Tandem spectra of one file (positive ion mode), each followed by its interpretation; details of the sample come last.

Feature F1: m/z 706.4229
103.039   999 "C4H7O3+", 89.060   201 "C4H9O2+", 87.044   176 "C4H7O2+", 133.086   143 "C6H13O3+", 147.065   112 "C6H11O4+", 131.070   88 "C6H11O3+", 117.091   54 "C6H13O2+", 177.112   49 "C8H17O4+", 103.075   45 "C5H11O2+", 235.119   42 "C10H19O6+",
191.092   37, 121.086   31, 447.348   28, 207.123   28, 175.097   27, 155.107   24
Best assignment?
Likely formula C31H60O16 ([M+NH4]+, ion C31H64NO16+). Class: Carboxylic acids and derivatives. Estimated probability 0.99. RT = 6.8 min.
Possible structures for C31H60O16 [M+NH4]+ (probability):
  11% COC(=O)COCCOCCOCCOCCOCCOCCOCCOCCOCCOCCOCCOCC(=O)OC(C)(C)C
  7% CC(C)(C)OC(=O)CCOCCOCCOCCOCCOCCOCCOCCOCCOCCOCCOCCOCC(=O)O
  82% something else

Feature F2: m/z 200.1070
182.097   999 "C13H12N+ (loss of H2O)", 200.107   821 "precursor", 145.065   375 "C10H9O+ (loss of C3H5N)", 165.070   155 "C13H9+ (loss of H2O + NH3)", 128.951   138, 183.081   123 "C13H11O+ (loss of NH3)", 117.070   121 "C9H9+ (loss of C4H5NO)", 146.962   119, 167.073   103 "C12H9N+•", 155.086   82 "C12H11+ (loss of CH3NO)",
135.946   50, 153.956   45, 158.961   43, 172.112   40 "C12H14N+ (loss of CO)", 144.081   30, 131.049   26, 88.969   26, 146.073   26, 125.961   26, 129.070   21
What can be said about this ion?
Likely formula C13H13NO ([M+H]+, ion C13H14NO+). Estimated probability 0.87. RT = 7.1 min.
Possible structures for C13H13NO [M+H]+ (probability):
  34% 2-(1-oxo-3,4-dihydro-2H-naphthalen-2-yl)propanenitrile, CC(C#N)C1CCc2ccccc2C1=O
  12% 3-(1-oxo-3,4-dihydro-2H-naphthalen-2-yl)propanenitrile, N#CCCC1CCc2ccccc2C1=O
  5% N#CCC1CCCc2ccccc2C1=O
  5% 3-(2-methyl-3-oxo-1H-inden-2-yl)propanenitrile, CC1(CCC#N)Cc2ccccc2C1=O
  44% something else

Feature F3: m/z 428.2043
428.205   999 "precursor", 410.194   375 "C22H29NNaO5+ (loss of H2O)", 140.068   149 "C5H11NNaO2+"
What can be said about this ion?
Likely formula C22H31NO6 ([M+Na]+, ion C22H31NNaO6+). Estimated probability 0.96. RT = 7.3 min

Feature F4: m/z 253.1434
235.133   999 "C14H19O3+ (loss of H2O)", 253.143   832 "precursor", 193.122   619 "C12H17O2+ (loss of C2H4O2)", 175.112   574 "C12H15O+ (loss of C2H6O3)", 217.123   477 "C14H17O2+ (loss of 2 H2O)", 133.101   458 "C10H13+", 147.117   438 "C11H15+", 123.080   417 "C8H11O+", 135.081   405 "C9H11O+", 107.086   394 "C8H11+",
109.101   370 "C8H13+", 195.102   323, 119.085   302 "C9H11+", 177.092   291 "C11H13O2+ (loss of C3H8O2)", 217.159   283, 189.128   243 "C13H17O+ (loss of CH2O2 + H2O)", 121.101   237 "C9H13+", 99.044   232, 207.138   224 "C13H19O2+ (loss of CH2O2)", 95.086   221 "C7H11+",
159.118   221 "C12H15+ (loss of C2H6O4)", 109.065   207 "C7H9O+", 235.170   185, 105.070   182 "C8H9+", 151.076   179 "C9H11O2+", 137.096   174 "C9H13O+", 111.081   170 "C7H11O+", 149.133   163 "C11H17+"
Annotation?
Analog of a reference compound (CC(C(=O)O)=C1CCC2(C)CCC(=O)C(C)C2C1=O); mass difference -12.0000, -C. That gives C14H20O4 ([M+H]+). The scaffold is a hypothesis. RT = 7.7 min

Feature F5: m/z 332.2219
332.223   999 "precursor", 85.065   728 "C5H9O+", 248.165   389 "C15H22NO2+ (loss of C5H8O)", 230.155   64 "C15H20NO+", 291.157   43, 123.081   39 "C8H11O+", 126.091   19
What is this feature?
Composition C20H30NO3+; not identified further. Estimated probability 1.00. RT = 7.9 min

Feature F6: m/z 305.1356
305.136   999 "precursor", 245.115   108 "C13H18NaO3+ (loss of C2H4O2)", 287.163   32, 139.076   28 "C8H11O2+", 247.133   28 "C15H19O3+ (loss of H3NaO2)", 245.154   26, 151.076   25 "C9H11O2+", 287.130   14, 163.076   14 "C10H11O2+", 95.086   13 "C7H11+",
145.101   13 "C11H13+", 149.060   13 "C9H9O2+", 161.097   12 "C11H13O+", 123.081   12 "C8H11O+", 193.085   12 "C9H14NaO3+", 109.065   11 "C7H9O+", 135.081   11 "C9H11O+", 205.122   11 "C13H17O2+", 175.113   11, 119.086   11 "C9H11+",
199.148   11, 121.102   11 "C9H13+", 165.091   10 "C10H13O2+", 189.091   10 "C12H13O2+", 259.169   10, 93.070   10 "C7H9+", 269.152   10, 157.102   10 "C12H13+"
Which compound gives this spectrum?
Likely formula C15H22O5 ([M+Na]+, ion C15H22NaO5+). Estimated probability 0.93. RT = 8.0 min.
Possible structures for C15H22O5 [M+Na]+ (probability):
  16% CC(=O)OC1CCC(C)(C)C23C=CC(C)(OO2)OC13C
  9% artemisinin, CC1CCC2C(C)C(=O)OC3OC4(C)CCC1C32OO4
  6% CC(=O)OC1CC(=O)C(=O)C(C)=CC(C)(C)C(C)(O)C1
  69% something else

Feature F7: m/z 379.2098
379.210   999 "precursor", 291.193   426 "C16H28NaO3+ (loss of C3H4O3)", 361.198   138 "C19H30NaO5+ (loss of H2O)", 111.006   95 "C3H4NaO3+", 273.183   91 "C16H26NaO2+", 317.210   71 "C18H30NaO3+ (loss of CH2O3)", 343.188   46, 109.065   24 "C7H9O+", 343.154   24, 123.043   23 "C5H8NaO2+",
107.086   22 "C8H11+", 123.080   22 "C8H11O+", 151.076   22 "C9H11O2+", 299.199   21 "C18H28NaO2+ (loss of CH4O4)", 79.054   21 "C6H7+", 147.118   19 "C11H15+", 133.102   18 "C10H13+", 85.065   18 "C5H9O+", 147.081   18 "C10H11O+", 163.112   18 "C11H15O+",
137.097   16, 177.091   14
Best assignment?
Likely formula C19H32O6 ([M+Na]+, ion C19H32NaO6+). Estimated probability 0.94. RT = 8.0 min

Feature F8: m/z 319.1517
319.152   999 "precursor", 231.136   141 "C13H20NaO2+ (loss of C3H4O3)", 273.146   58 "C15H22NaO3+ (loss of CH2O2)", 226.168   47, 301.180   43, 301.141   40 "C16H22NaO4+ (loss of H2O)", 183.117   36 "C14H15+", 259.132   18, 149.097   18 "C10H13O+", 123.080   18 "C8H11O+",
175.113   16, 185.134   15 "C14H17+", 95.086   14 "C7H11+", 227.143   14 "C16H19O+ (loss of H5NaO4)", 121.101   14 "C9H13+", 157.102   14 "C12H13+", 184.121   13, 241.159   13, 159.117   13 "C12H15+", 145.101   13 "C11H13+",
119.085   12 "C9H11+", 133.102   12 "C10H13+", 109.065   12 "C7H9O+", 187.113   11 "C13H15O+", 259.171   11, 197.132   11, 255.176   11, 201.129   10
Annotation?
Likely formula C16H24O5 ([M+Na]+, ion C16H24NaO5+). Estimated probability 0.92. RT = 8.1 min

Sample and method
Species: Pseudo-nitzschia multiseries
Mass spectrometer: Q-Exactive
Preparation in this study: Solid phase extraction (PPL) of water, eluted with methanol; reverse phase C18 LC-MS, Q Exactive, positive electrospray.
Material: culture dissolved organic matter
Extract: unfiltered
Project: Pseudonitzschia Metabolomes
